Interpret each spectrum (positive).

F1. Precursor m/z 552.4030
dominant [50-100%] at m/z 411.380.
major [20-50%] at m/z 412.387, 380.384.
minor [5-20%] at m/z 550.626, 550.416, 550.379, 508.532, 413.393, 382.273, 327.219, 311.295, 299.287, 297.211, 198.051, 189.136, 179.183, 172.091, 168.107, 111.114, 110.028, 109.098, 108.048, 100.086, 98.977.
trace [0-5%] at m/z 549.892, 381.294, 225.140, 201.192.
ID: [M+H]+ of LPE 23:0, C28H58NO7P (rule-based lipid annotation). Elutes at 9.3 min.
Annotated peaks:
  411.380 C26H51O3+
  382.273 C18H41NO5P+
  311.295 C20H39O2+

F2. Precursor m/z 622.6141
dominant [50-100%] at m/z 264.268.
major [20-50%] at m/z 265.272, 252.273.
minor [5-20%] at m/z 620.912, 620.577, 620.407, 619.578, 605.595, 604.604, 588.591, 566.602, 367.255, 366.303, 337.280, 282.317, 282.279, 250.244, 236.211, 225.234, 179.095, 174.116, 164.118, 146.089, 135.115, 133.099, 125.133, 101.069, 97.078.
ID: Fragments are those of a ceramide. Mass fits Cer 18:1;O2/22:0, C40H79NO3, as [M+H]+. Elutes at 9.6 min.
Annotated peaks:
  604.604 C40H78NO2+ loss of H2O
  282.317 C19H40N+
  282.279 C18H36NO+
  125.133 C9H17+

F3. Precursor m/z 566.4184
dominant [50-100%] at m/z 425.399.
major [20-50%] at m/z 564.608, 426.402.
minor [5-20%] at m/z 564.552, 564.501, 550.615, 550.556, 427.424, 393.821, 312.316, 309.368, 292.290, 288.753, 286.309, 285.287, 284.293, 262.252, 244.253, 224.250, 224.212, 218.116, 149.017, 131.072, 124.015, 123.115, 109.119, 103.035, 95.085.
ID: [M+H]+ of LPE 24:0, C29H60NO7P (rule-based lipid annotation). Branching and the place of the chain on the backbone are not determined. Elutes at 9.7 min.
Annotated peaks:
  425.399 C27H53O3+
  286.309 C18H40NO+
  284.293 C18H38NO+
  262.252 C18H32N+
  218.116 C13H16NO2+
  131.072 C9H9N+•
  124.015 C2H7NO3P+
  95.085 C7H11+

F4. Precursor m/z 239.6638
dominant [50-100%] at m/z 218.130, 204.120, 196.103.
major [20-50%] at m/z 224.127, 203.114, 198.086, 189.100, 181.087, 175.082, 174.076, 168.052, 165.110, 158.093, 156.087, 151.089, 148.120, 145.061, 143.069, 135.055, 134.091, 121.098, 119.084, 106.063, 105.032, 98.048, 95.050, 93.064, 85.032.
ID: Not annotated. Elutes at 7.7 min.

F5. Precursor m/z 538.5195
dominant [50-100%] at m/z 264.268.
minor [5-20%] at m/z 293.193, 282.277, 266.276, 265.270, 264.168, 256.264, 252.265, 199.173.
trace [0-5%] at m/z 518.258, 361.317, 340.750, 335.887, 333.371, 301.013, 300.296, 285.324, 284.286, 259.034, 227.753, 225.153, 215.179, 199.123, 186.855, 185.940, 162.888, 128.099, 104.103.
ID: Cer 18:1;O2/16:0, C34H67NO3, [M+H]+; ceramide by its class-specific fragments. Elutes at 7.0 min.
Annotated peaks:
  282.277 C18H36NO+
  256.264 C16H34NO+

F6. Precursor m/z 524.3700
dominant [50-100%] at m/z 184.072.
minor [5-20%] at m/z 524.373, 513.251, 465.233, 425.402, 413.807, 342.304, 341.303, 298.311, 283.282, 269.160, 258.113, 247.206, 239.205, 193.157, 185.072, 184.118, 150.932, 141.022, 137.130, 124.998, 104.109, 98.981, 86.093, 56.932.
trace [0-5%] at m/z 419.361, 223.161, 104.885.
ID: Ion formula C26H55NO7P+; adduct and structure open. Likely class: Glycerophospholipids. (p = 1.00). Elutes at 7.2 min.
Annotated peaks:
  524.373 C26H55NO7P+ precursor
  341.303 C21H41O3+
  298.311 C19H40NO+
  247.206 C17H27O+

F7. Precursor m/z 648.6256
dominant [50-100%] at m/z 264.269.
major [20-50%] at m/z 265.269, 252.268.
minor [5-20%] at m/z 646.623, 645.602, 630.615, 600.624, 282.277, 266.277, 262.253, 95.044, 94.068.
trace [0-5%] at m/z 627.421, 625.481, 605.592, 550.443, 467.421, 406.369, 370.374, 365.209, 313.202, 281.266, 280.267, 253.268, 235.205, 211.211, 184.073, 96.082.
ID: ceramide; Cer 18:1;O2/24:1; C42H81NO3; [M+H]+. Elutes at 9.6 min.
Annotated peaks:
  630.615 C42H80NO2+ loss of H2O
  406.369 C26H48NO2+
  282.277 C18H36NO+
  262.253 C18H32N+
  252.268 C17H34N+
  235.205 C16H27O+

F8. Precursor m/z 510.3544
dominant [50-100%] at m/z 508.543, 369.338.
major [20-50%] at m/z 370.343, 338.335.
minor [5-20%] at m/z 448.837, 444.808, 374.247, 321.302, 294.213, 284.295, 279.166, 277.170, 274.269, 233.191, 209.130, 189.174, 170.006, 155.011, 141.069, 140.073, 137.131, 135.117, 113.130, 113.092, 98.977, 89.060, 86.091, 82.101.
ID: LPE 20:0, C25H52NO7P, [M+H]+; lysophosphatidylethanolamine by its class-specific fragments. Elutes at 8.0 min.
Annotated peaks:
  369.338 C23H45O3+
  284.295 C18H38NO+
  233.191 C16H25O+
  209.130 C9H22O3P+
  155.011 C3H8O5P+
  141.069 C11H9+
  135.117 C10H15+

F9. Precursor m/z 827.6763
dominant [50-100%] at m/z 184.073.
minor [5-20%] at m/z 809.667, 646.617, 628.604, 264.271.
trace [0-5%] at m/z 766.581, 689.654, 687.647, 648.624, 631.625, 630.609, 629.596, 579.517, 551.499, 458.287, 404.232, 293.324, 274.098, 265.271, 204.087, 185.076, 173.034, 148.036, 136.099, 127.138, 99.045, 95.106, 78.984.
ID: Unassigned. Elutes at 8.4 min.

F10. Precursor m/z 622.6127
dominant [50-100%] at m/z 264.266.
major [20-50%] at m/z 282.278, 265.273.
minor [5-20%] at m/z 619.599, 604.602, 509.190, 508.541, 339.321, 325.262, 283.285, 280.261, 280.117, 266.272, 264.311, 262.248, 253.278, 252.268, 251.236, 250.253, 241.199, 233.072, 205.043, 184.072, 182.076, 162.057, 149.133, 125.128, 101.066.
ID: Head-group and chain ions give ceramide: Cer 18:1;O2/22:0, C40H79NO3, [M+H]+. Elutes at 10.0 min.
Annotated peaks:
  604.602 C40H78NO2+ loss of H2O
  282.278 C18H36NO+
  252.268 C17H34N+
  251.236 C17H31O+
  250.253 C17H32N+
  149.133 C11H17+

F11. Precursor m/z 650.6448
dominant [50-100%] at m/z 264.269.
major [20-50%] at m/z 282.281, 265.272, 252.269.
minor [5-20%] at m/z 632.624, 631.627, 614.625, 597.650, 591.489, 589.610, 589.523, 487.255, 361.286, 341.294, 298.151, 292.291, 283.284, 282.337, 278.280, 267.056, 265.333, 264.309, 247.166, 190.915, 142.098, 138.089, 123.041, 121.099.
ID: Fragments are those of a ceramide. Mass fits Cer 18:1;O2/24:0, C42H83NO3, as [M+H]+. Elutes at 9.5 min.
Annotated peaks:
  614.625 C42H80NO+ loss of 2 H2O
  252.269 C17H34N+

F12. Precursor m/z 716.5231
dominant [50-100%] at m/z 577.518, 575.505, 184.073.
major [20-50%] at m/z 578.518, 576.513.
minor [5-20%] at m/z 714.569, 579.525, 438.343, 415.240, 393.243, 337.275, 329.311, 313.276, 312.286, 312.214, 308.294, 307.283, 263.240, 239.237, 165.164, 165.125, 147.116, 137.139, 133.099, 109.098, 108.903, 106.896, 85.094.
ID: Ion formula C39H75NO8P+; adduct and structure open. Likely class: Glycerophospholipids. (p = 0.99). Elutes at 10.0 min.
Annotated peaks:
  577.518 C37H69O4+
  576.513 C33H71NO4P+
  575.505 C37H67O4+
  393.243 C26H33O3+
  337.275 C21H37O3+
  313.276 C22H35N+•
  308.294 C20H38NO+
  239.237 C16H31O+
  165.164 C12H21+

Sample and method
Organism listed for the study: Pseudomonas aeruginosa group
Instrument: maXis
Health: cystic fibrosis
Material: sputum culture in artificial CF medium
Setting: pH 8
Study: WinCF pH Experiments
